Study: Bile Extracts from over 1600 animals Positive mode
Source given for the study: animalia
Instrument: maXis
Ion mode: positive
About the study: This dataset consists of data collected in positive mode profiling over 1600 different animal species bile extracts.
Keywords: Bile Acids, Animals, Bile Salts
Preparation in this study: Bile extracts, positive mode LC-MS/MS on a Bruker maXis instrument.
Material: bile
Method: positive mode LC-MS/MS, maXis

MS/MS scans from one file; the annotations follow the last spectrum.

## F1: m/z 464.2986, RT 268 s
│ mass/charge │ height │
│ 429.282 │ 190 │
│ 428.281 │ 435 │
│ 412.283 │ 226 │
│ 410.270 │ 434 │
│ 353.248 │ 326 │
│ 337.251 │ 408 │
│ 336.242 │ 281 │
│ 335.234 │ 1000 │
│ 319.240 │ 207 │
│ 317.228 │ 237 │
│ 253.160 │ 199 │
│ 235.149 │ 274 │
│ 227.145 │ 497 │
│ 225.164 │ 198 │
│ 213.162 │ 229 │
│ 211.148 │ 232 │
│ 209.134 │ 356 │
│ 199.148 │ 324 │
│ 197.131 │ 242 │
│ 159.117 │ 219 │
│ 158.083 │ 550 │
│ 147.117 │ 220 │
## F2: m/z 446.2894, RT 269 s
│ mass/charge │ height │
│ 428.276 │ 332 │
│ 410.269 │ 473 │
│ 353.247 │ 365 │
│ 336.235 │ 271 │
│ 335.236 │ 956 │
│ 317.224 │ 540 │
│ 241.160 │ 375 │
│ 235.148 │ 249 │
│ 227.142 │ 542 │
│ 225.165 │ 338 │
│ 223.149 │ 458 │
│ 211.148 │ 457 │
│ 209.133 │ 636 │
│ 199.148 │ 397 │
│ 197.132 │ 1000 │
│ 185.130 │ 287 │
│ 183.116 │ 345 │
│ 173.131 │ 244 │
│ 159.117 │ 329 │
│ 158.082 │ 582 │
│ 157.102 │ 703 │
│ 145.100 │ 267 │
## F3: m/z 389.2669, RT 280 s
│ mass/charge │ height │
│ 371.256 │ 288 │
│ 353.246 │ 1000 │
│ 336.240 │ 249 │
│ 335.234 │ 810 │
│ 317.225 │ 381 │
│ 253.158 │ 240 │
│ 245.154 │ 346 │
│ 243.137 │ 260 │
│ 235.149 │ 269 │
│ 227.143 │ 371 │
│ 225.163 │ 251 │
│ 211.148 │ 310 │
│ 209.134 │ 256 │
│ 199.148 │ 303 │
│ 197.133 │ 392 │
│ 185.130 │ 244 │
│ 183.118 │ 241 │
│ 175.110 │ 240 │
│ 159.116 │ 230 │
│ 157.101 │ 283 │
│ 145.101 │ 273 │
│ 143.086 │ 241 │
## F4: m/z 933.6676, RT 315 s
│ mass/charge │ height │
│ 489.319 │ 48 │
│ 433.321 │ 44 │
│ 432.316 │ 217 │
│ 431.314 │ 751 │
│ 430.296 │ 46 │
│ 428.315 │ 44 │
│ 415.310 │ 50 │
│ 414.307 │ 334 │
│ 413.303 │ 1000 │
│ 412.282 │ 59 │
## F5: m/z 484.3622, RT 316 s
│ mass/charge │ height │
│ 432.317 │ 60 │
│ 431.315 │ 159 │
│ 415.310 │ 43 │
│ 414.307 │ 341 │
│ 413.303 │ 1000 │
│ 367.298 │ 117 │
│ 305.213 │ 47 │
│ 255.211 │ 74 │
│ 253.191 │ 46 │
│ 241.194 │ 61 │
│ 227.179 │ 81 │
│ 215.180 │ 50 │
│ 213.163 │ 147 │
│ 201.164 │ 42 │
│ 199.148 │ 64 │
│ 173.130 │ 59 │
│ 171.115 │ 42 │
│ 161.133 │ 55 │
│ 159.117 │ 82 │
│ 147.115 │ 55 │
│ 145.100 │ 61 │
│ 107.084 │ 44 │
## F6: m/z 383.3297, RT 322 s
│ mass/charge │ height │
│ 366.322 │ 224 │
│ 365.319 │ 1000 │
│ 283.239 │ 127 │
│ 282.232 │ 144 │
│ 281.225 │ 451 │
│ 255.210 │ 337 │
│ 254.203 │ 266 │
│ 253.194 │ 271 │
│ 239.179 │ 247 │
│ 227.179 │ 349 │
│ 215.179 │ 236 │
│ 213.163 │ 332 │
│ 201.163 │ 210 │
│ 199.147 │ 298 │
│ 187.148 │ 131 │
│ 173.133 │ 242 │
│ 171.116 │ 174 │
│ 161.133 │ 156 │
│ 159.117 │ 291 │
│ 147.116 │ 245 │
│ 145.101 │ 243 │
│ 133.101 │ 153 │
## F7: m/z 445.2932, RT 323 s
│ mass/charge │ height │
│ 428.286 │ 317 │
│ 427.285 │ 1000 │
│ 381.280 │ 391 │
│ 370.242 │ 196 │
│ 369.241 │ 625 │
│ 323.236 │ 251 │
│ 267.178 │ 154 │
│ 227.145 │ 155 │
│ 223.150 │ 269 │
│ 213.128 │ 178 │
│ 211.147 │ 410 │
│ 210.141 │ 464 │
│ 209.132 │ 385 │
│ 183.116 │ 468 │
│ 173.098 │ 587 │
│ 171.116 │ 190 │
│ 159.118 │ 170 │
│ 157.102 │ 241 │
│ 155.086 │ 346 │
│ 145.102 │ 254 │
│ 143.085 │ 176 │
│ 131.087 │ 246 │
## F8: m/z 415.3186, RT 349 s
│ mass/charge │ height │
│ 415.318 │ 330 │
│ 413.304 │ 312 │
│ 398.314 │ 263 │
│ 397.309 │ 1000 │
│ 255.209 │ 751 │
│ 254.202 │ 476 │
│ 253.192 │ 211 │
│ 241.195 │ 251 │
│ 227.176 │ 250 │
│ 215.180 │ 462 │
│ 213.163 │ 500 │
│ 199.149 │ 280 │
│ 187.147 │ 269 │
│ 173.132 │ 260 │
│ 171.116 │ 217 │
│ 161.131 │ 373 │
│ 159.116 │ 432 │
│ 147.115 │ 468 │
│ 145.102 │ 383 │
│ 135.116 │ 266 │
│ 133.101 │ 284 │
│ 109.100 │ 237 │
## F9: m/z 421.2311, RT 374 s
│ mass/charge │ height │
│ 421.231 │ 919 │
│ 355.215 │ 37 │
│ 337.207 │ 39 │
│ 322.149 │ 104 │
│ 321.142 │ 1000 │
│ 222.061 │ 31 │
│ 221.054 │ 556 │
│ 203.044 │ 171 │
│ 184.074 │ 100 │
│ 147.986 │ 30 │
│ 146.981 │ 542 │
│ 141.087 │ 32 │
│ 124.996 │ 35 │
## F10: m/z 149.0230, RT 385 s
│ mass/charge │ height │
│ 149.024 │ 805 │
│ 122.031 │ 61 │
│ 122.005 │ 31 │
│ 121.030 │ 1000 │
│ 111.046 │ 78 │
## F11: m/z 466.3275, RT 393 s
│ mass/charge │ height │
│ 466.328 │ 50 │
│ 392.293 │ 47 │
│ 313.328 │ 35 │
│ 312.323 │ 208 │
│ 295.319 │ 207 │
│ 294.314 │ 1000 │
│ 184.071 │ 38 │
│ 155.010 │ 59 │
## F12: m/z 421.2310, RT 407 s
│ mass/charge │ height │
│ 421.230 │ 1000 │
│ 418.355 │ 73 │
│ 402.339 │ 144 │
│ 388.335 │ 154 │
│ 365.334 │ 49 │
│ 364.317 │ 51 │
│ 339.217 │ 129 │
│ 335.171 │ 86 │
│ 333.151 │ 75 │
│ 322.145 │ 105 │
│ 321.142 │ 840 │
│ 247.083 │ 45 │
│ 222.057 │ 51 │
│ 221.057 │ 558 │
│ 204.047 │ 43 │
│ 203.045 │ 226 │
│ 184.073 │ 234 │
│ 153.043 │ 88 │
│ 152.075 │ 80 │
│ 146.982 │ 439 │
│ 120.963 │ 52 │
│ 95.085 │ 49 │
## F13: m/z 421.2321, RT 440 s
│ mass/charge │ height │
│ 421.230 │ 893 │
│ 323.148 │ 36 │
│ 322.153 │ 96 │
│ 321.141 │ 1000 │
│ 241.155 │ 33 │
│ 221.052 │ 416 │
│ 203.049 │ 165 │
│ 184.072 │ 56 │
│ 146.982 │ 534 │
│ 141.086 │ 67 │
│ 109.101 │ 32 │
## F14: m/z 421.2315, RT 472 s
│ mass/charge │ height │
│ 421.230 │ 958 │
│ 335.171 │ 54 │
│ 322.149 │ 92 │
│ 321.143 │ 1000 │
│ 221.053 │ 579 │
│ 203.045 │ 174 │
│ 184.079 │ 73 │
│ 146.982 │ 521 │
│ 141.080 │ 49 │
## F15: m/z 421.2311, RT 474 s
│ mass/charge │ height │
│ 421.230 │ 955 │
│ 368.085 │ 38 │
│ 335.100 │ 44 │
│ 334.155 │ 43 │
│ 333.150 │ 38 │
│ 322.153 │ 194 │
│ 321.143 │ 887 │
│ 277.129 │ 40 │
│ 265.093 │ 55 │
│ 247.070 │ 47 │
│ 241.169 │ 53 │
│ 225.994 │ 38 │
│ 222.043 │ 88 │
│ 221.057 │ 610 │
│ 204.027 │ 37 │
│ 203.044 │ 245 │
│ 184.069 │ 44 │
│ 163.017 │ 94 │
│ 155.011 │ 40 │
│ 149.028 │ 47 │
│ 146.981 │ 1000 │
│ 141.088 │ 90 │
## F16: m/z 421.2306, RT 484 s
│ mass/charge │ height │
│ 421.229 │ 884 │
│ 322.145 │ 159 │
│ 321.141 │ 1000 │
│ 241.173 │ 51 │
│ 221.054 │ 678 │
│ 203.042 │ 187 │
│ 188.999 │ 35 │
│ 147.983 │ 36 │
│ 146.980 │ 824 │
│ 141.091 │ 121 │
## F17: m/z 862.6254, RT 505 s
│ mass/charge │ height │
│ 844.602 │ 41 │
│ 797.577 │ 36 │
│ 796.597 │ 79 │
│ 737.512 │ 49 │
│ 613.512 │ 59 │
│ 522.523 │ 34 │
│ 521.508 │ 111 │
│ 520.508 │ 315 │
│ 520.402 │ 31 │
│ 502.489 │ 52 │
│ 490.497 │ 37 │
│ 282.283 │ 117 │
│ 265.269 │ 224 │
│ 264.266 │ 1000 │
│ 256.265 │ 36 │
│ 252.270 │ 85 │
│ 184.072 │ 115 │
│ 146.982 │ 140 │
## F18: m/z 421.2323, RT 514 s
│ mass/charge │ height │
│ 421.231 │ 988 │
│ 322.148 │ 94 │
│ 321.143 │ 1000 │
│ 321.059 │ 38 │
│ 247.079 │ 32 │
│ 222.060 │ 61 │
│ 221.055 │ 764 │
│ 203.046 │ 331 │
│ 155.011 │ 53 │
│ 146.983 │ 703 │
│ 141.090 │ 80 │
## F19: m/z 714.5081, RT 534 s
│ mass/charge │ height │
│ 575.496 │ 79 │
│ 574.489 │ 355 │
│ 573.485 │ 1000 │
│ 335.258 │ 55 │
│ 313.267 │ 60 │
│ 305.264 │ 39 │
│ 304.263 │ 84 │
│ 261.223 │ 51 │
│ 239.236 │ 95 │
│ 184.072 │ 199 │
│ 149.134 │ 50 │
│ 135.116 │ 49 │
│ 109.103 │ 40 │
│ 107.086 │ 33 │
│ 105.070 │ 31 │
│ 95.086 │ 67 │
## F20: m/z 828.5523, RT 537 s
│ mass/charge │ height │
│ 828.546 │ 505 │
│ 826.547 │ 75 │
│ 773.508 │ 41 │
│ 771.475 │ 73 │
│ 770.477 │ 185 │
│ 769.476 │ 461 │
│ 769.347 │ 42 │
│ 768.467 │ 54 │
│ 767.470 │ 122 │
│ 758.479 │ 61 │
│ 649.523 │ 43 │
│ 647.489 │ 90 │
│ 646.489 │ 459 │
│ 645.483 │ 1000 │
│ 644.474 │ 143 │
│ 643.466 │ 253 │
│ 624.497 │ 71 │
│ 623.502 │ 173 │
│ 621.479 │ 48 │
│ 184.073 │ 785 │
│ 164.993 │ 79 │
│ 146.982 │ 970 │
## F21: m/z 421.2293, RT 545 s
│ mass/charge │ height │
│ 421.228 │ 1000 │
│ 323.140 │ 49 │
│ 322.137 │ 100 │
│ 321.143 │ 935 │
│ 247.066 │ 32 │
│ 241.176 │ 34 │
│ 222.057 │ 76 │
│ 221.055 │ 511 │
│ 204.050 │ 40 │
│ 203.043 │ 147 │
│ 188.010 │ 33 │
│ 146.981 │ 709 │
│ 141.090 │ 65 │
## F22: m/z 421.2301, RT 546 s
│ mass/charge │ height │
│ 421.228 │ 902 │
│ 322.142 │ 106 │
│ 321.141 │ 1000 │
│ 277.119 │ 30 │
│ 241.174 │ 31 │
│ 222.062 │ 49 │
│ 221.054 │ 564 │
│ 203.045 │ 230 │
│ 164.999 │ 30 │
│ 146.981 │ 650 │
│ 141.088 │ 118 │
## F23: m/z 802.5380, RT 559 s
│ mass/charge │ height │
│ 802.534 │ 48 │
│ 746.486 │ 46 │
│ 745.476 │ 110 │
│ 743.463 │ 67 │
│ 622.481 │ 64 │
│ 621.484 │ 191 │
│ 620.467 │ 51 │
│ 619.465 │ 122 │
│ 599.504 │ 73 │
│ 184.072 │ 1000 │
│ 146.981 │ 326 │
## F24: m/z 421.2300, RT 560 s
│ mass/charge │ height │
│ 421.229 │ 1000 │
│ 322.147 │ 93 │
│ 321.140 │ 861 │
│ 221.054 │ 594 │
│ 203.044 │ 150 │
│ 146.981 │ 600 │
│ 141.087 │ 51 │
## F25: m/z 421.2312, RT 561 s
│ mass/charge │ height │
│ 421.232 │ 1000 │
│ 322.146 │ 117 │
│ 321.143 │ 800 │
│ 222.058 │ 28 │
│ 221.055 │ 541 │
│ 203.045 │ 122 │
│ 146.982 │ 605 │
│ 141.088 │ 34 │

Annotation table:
F1 (464.2986): Ion formula C26H42NO6+; adduct and structure open. Likely class: Steroids and steroid derivatives. Estimated probability 0.92.
Peaks: 147.117 = C11H15+; 159.117 = C12H15+; 197.131 = C15H17+; 199.148 = C15H19+; 211.148 = C16H19+; 213.162 = C16H21+; 225.164 = C17H21+; 235.149 = C18H19+; 253.160 = C18H21O+; 319.240 = C24H31+; 335.234 = C24H31O+; 337.251 = C24H33O+; 353.248 = C24H33O2+; 410.270 = C26H36NO3+ (3 H2O lost); 428.281 = C26H38NO4+ (2 H2O lost)
F2 (446.2894): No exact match. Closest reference: 1beta-Hydroxycholic acid, CC(CCC(=O)O)C1CCC2C3C(O)CC4CC(O)CC(O)C4(C)C3CC(O)C12C ([M+H-2H2O]+ 389.2686), shifted by +57.0215 (+C2H3NO). Ion formula C26H40NO5+. The link is tentative.
Peaks: 145.100 = C11H13+; 157.102 = C12H13+; 159.117 = C12H15+; 173.131 = C13H17+; 183.116 = C14H15+; 185.130 = C14H17+; 197.132 = C15H17+; 199.148 = C15H19+; 209.133 = C16H17+; 211.148 = C16H19+; 223.149 = C17H19+; 225.165 = C17H21+; 227.142 = C16H19O+; 235.148 = C18H19+; 317.224 = C24H29+; 335.236 = C24H31O+; 353.247 = C24H33O2+ (C2H7NO3 lost); 410.269 = C26H36NO3+ (2 H2O lost); 428.276 = C26H38NO4+ (H2O lost)
F3 (389.2669): Ion formula C24H37O4+; adduct and structure open. Likely class: Steroids and steroid derivatives. Estimated probability 1.00.
Peaks: 143.086 = C11H11+; 145.101 = C11H13+; 157.101 = C12H13+; 159.116 = C12H15+; 175.110 = C12H15O+; 197.133 = C15H17+; 199.148 = C15H19+; 211.148 = C16H19+; 225.163 = C17H21+; 227.143 = C16H19O+; 243.137 = C16H19O2+; 245.154 = C16H21O2+; 317.225 = C24H29+ (H8O4 lost); 335.234 = C24H31O+ (3 H2O lost); 353.246 = C24H33O2+ (2 H2O lost); 371.256 = C24H35O3+ (H2O lost)
F4 (933.6676): Ion formula C54H93O12+; adduct and structure open. Likely class: Steroids and steroid derivatives.
Candidates for C27H46O6 [2M+H]+, with the chance of each: CC(CCC(O)C(C)C(=O)O)C1CCC2C3C(O)CC4CC(O)CCC4(C)C3CC(O)C12C (0.30); CC(CCCC(C)(O)C(=O)O)C1CCC2C3C(O)CC4CC(O)CCC4(C)C3CC(O)C12C (0.08); CC(CCCC(CO)C(=O)O)C1CCC2C3C(O)CC4CC(O)CCC4(C)C3CC(O)C12C (0.06); CC(CCCC(C)C1C(O)CC2C3C(O)CC4CC(O)CCC4(C)C3CC(O)C21C)C(=O)O (0.04); not listed (0.52)
Peaks: 413.303 = C27H41O3+; 431.314 = C27H43O4+; 489.319 = C29H45O6+
F5 (484.3622): Ion C27H50NO6+, likely [M+NH4]+ of C27H46O6; structure open. Likely class: Steroids and steroid derivatives. Estimated probability 0.95.
Candidates for C27H46O6 [M+NH4]+, with the chance of each: CC(CCC(O)C(C)C(=O)O)C1CCC2C3C(O)CC4CC(O)CCC4(C)C3CC(O)C12C (0.13); CC(CCCC(C)(O)C(=O)O)C1CCC2C3C(O)CC4CC(O)CCC4(C)C3CC(O)C12C (0.11); CC(CCC(O)C(C)C(=O)O)C1C(O)CC2C3C(O)CC4CC(O)CCC4(C)C3CCC21C (0.03); not listed (0.73)
Peaks: 107.084 = C8H11+; 145.100 = C11H13+; 147.115 = C11H15+; 159.117 = C12H15+; 161.133 = C12H17+; 171.115 = C13H15+; 199.148 = C15H19+; 201.164 = C15H21+; 213.163 = C16H21+; 215.180 = C16H23+; 227.179 = C17H23+; 241.194 = C18H25+; 255.211 = C19H27+; 367.298 = C26H39O+; 413.303 = C27H41O3+ (H9NO3 lost); 431.315 = C27H43O4+ (2 H2O + NH3 lost)
F6 (383.3297): Ion C27H43O+, likely [M+H-2H2O]+ of C27H46O3; structure open. Likely class: Steroids and steroid derivatives. Estimated probability 0.79.
Candidates for C27H46O3 [M+H-2H2O]+, with the chance of each: CC(C)=CCCC(C)C1CCC2C3C(O)CC4CC(O)CCC4(C)C3CC(O)C12C (0.11); not listed (0.89)
Peaks: 133.101 = C10H13+; 145.101 = C11H13+; 147.116 = C11H15+; 159.117 = C12H15+; 161.133 = C12H17+; 171.116 = C13H15+; 173.133 = C13H17+; 187.148 = C14H19+; 199.147 = C15H19+; 201.163 = C15H21+; 213.163 = C16H21+; 215.179 = C16H23+; 227.179 = C17H23+; 239.179 = C18H23+; 253.194 = C19H25+; 255.210 = C19H27+; 281.225 = C21H29+; 283.239 = C21H31+; 365.319 = C27H41+ (H2O lost)
F7 (445.2932): Ion formula C27H41O5+; adduct and structure open. Estimated probability 0.97.
Peaks: 143.085 = C11H11+; 155.086 = C12H11+; 171.116 = C13H15+; 183.116 = C14H15+; 209.132 = C16H17+; 211.147 = C16H19+; 213.128 = C15H17O+; 323.236 = C23H31O+; 369.241 = C24H33O3+ (C3H8O2 lost); 381.280 = C26H37O2+ (CH2O2 + H2O lost); 427.285 = C27H39O4+ (H2O lost)
F8 (415.3186): C27H46O5, seen as [M+H-2H2O]+. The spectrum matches trihydroxycholestanoic acid, CC(CCCC(C)C1CCC2C3C(O)CC4CC(O)CCC4(C)C3CC(O)C12C)C(=O)O (MSI level 2). Belongs to Steroids and steroid derivatives.
Peaks: 109.100 = C8H13+; 133.101 = C10H13+; 135.116 = C10H15+; 147.115 = C11H15+; 159.116 = C12H15+; 161.131 = C12H17+; 171.116 = C13H15+; 173.132 = C13H17+; 187.147 = C14H19+; 213.163 = C16H21+; 215.180 = C16H23+; 241.195 = C18H25+; 253.192 = C19H25+; 255.209 = C19H27+; 397.309 = C27H41O2+ (H2O lost); 415.318 = C27H43O3+ precursor
F9 (421.2311): Ion C18H39NaO7P+, likely [M+Na]+ of C18H39O7P; structure open. Likely class: Organic phosphoric acids and derivatives.
Candidates for C18H39O7P [M+Na]+, with the chance of each: Tri(butoxyethyl)phosphate, CCCCOCCOP(=O)(OCCOCCCC)OCCOCCCC (0.17); not listed (0.83)
Peaks: 146.981 = C2H5NaO4P+; 221.054 = C6H15NaO5P+; 321.142 = C12H27NaO6P+; 421.231 = C18H39NaO7P+ precursor
F10 (149.0230): Ion formula C8H5O3+; adduct and structure open. Estimated probability 1.00.
Peaks: 121.030 = C7H5O2+ (CO lost); 149.024 = C8H5O3+ precursor
F11 (466.3275): Ion C23H49NO6P+, likely [M+H]+ of C23H48NO6P; structure open. Likely class: Glycerophospholipids. Estimated probability 0.98.
Candidates for C23H48NO6P [M+H]+, with the chance of each: CCCCCCCCC=CCCCCCCCCNCCOP(=O)(O)OCC(O)CO (in silico) (0.09); not listed (0.91)
Peaks: 155.010 = C3H8O5P+; 294.314 = C20H40N+; 312.323 = C20H42NO+; 392.293 = C20H43NO4P+ (C3H6O2 lost); 466.328 = C23H49NO6P+ precursor
F12 (421.2310): Level 3: C18H39O7P | [M+Na]+ | Tri(butoxyethyl)phosphate or isomer | C(COP(=O)(OCCOCCCC)OCCOCCCC)OCCCC. Class: Organic phosphoric acids and derivatives.
Peaks: 146.982 = C2H5NaO4P+; 321.142 = C12H27NaO6P+; 421.230 = C18H39NaO7P+ precursor
F13 (421.2321): Ion C18H39NaO7P+, likely [M+Na]+ of C18H39O7P; structure open. Likely class: Organic phosphoric acids and derivatives.
Candidates for C18H39O7P [M+Na]+, with the chance of each: Tri(butoxyethyl)phosphate, CCCCOCCOP(=O)(OCCOCCCC)OCCOCCCC (0.17); not listed (0.83)
Peaks: 146.982 = C2H5NaO4P+; 321.141 = C12H27NaO6P+; 421.230 = C18H39NaO7P+ precursor
F14 (421.2315): Ion C18H39NaO7P+, likely [M+Na]+ of C18H39O7P; structure open. Likely class: Organic phosphoric acids and derivatives.
Candidates for C18H39O7P [M+Na]+, with the chance of each: Tri(butoxyethyl)phosphate, CCCCOCCOP(=O)(OCCOCCCC)OCCOCCCC (0.17); not listed (0.83)
Peaks: 221.053 = C6H15NaO5P+; 321.143 = C12H27NaO6P+; 421.230 = C18H39NaO7P+ precursor
F15 (421.2311): Ion C18H39NaO7P+, likely [M+Na]+ of C18H39O7P; structure open. Likely class: Organic phosphoric acids and derivatives. Estimated probability 0.97.
Candidates for C18H39O7P [M+Na]+, with the chance of each: Tri(butoxyethyl)phosphate, CCCCOCCOP(=O)(OCCOCCCC)OCCOCCCC (0.17); not listed (0.83)
Peaks: 141.088 = C6H14NaO2+; 146.981 = C2H5NaO4P+; 247.070 = C8H17NaO5P+; 321.143 = C12H27NaO6P+; 421.230 = C18H39NaO7P+ precursor
F16 (421.2306): Ion C18H39NaO7P+, likely [M+Na]+ of C18H39O7P; structure open. Likely class: Organic phosphoric acids and derivatives.
Candidates for C18H39O7P [M+Na]+, with the chance of each: Tri(butoxyethyl)phosphate, CCCCOCCOP(=O)(OCCOCCCC)OCCOCCCC (0.17); not listed (0.83)
Peaks: 141.091 = C8H13O2+; 146.980 = C2H5NaO4P+; 203.042 = C6H13NaO4P+; 221.054 = C6H15NaO5P+; 321.141 = C12H27NaO6P+; 421.229 = C18H39NaO7P+ precursor
F17 (862.6254): [M+H]+ of C46H87NO13. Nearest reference: Hex2Cer 18:1;O2/16:0; the fit is partial. Double-bond positions are not determined. Class: dihexosylceramide.
Peaks: 252.270 = C17H34N+; 256.265 = C16H34NO+; 264.266 = C18H34N+; 490.497 = C33H64NO+; 520.508 = C34H66NO2+; 522.523 = C34H68NO2+
F18 (421.2323): Ion C18H39NaO7P+, likely [M+Na]+ of C18H39O7P; structure open. Likely class: Organic phosphoric acids and derivatives. Estimated probability 0.98.
Candidates for C18H39O7P [M+Na]+, with the chance of each: Tri(butoxyethyl)phosphate, CCCCOCCOP(=O)(OCCOCCCC)OCCOCCCC (0.17); not listed (0.83)
Peaks: 141.090 = C8H13O2+; 321.143 = C12H27NaO6P+; 421.231 = C18H39NaO7P+ precursor
F19 (714.5081): Ion formula C39H73NO8P+; adduct and structure open. Likely class: Glycerophospholipids. Estimated probability 1.00.
Peaks: 95.086 = C7H11+; 135.116 = C10H15+; 184.072 = C5H15NO4P+; 239.236 = C16H31O+; 304.263 = C20H34NO+; 335.258 = C21H35O3+; 573.485 = C37H65O4+
F20 (828.5523): Ion formula C46H80NNaO8P+; adduct and structure open. Likely class: Glycerophospholipids.
Peaks: 146.982 = C2H5NaO4P+; 769.476 = C43H71NaO8P+ (C3H9N lost); 828.546 = C46H80NNaO8P+ precursor
F21 (421.2293): Ion formula C18H39NaO7P+; adduct and structure open. Likely class: Organic phosphoric acids and derivatives.
Peaks: 141.090 = C8H13O2+; 146.981 = C2H5NaO4P+; 203.043 = C6H13NaO4P+; 321.143 = C12H27NaO6P+; 421.228 = C18H39NaO7P+ precursor
F22 (421.2301): Ion formula C18H39NaO7P+; adduct and structure open. Likely class: Organic phosphoric acids and derivatives. Estimated probability 1.00.
Peaks: 141.088 = C6H14NaO2+; 146.981 = C2H5NaO4P+; 221.054 = C6H15NaO5P+; 321.141 = C12H27NaO6P+; 421.228 = C18H39NaO7P+ precursor
F23 (802.5380): Ion formula C44H78NNaO8P+; adduct and structure open. Likely class: Glycerophospholipids.
Peaks: 146.981 = C2H5NaO4P+; 743.463 = C41H69NaO8P+ (C3H9N lost); 745.476 = C41H71NaO8P+ (C3H7N lost); 802.534 = C44H78NNaO8P+ precursor
F24 (421.2300): Ion C18H39NaO7P+, likely [M+Na]+ of C18H39O7P; structure open. Likely class: Organic phosphoric acids and derivatives. Estimated probability 0.99.
Candidates for C18H39O7P [M+Na]+, with the chance of each: Tri(butoxyethyl)phosphate, CCCCOCCOP(=O)(OCCOCCCC)OCCOCCCC (0.17); not listed (0.83)
Peaks: 141.087 = C6H14NaO2+; 146.981 = C2H5NaO4P+; 203.044 = C6H13NaO4P+; 221.054 = C6H15NaO5P+; 321.140 = C12H27NaO6P+; 421.229 = C18H39NaO7P+ precursor
F25 (421.2312): Ion C18H39NaO7P+, likely [M+Na]+ of C18H39O7P; structure open. Likely class: Organic phosphoric acids and derivatives.
Candidates for C18H39O7P [M+Na]+, with the chance of each: Tri(butoxyethyl)phosphate, CCCCOCCOP(=O)(OCCOCCCC)OCCOCCCC (0.17); not listed (0.83)
Peaks: 141.088 = C6H14NaO2+; 321.143 = C12H27NaO6P+; 421.232 = C18H39NaO7P+ precursor
